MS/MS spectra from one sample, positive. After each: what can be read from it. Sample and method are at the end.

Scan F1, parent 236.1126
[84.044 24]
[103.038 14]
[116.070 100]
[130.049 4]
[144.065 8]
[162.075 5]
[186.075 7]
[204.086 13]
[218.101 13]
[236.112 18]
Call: Likely formula C9H17NO6 ([M+H]+, ion C9H18NO6+). (p = 0.99). RT = 0.8 min.
Ranked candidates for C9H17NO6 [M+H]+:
  COC(=O)CCC(N)C(=O)OCC(O)CO (in silico) 0.14
  something else 0.86
Assigned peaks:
  236.112 C9H18NO6+ precursor
  218.101 C9H16NO5+ loss of H2O
  204.086 C8H14NO5+ loss of CH4O
  186.075 C8H12NO4+ loss of CH6O2
  162.075 C6H12NO4+ loss of C3H6O2
  144.065 C6H10NO3+ loss of C3H8O3
  130.049 C5H8NO3+
  116.070 C5H10NO2+
  103.038 C4H7O3+
  84.044 C4H6NO+

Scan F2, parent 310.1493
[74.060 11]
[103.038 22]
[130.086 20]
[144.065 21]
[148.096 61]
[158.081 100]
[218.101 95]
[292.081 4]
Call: Likely formula C12H23NO8 ([M+H]+, ion C12H24NO8+). (p = 0.91). RT = 0.9 min.
Ranked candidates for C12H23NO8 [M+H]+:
  COC1OC(CC2(CO)NCC(O)C2O)C(O)C(O)C1O 0.07
  COC1OC(CN2CC(O)C(O)C2CO)C(O)C(O)C1O 0.05
  something else 0.88
Assigned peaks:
  218.101 C9H16NO5+ loss of C3H8O3
  158.081 C7H12NO3+
  148.096 C6H14NO3+
  144.065 C6H10NO3+
  130.086 C6H12NO2+
  103.038 C4H7O3+
  74.060 C3H8NO+

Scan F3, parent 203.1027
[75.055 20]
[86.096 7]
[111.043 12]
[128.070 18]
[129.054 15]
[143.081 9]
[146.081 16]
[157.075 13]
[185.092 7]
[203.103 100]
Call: Best ion formula, uncertain: C8H15N2O4+. (p = 0.77). RT = 1.0 min.
Assigned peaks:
  203.103 C8H15N2O4+ precursor
  185.092 C8H13N2O3+ loss of H2O
  146.081 C6H12NO3+ loss of C2H3NO
  143.081 C6H11N2O2+ loss of C2H4O2
  129.054 C6H9O3+ loss of C2H6N2O
  128.070 C6H10NO2+ loss of C2H5NO2
  111.043 C6H7O2+ loss of C2H8N2O2
  86.096 C5H12N+
  75.055 C2H7N2O+

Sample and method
Source given for the study: environmental samples
MS platform: LTQ Orbitrap Elite
Preparation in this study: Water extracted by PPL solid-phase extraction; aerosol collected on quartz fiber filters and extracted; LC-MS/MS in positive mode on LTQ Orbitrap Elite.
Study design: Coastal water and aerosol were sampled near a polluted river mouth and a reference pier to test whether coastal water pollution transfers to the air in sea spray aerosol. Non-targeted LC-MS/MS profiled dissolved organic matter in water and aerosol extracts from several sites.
Sample: setting: pier ocean water; material: seawater or river water; method: LC-MS/MS positive mode, LTQ Orbitrap Elite; extract: PPL solid-phase extraction; latitude and longitude as deposited: 32.87 N, 117.26 W
Title: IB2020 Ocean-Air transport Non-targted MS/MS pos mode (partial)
